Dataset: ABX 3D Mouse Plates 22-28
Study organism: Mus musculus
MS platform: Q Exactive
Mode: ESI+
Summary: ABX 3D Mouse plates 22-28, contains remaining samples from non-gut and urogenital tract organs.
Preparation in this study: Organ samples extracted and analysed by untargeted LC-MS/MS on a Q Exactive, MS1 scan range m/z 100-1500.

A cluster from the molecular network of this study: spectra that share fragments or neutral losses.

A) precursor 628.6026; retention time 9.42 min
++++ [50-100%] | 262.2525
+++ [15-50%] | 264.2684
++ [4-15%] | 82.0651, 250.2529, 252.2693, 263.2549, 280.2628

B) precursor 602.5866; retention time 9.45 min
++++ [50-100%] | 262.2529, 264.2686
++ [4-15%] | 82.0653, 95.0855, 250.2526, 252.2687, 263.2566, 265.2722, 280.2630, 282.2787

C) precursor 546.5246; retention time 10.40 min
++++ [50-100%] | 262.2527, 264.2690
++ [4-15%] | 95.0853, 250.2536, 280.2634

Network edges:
A = C +C6H10 (82.0780)
B = C +C4H8 (56.0620)

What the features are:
C: Level 3: Cer 36:2;O2 | C36H69NO3 | [M+H-H2O]+. Only the total of carbons and double bonds is known.
A: The ion is C42H78NO2+.
B: Cer 40:2;O2, C40H77NO3, [M+H-H2O]+; ceramide by its class-specific fragments.
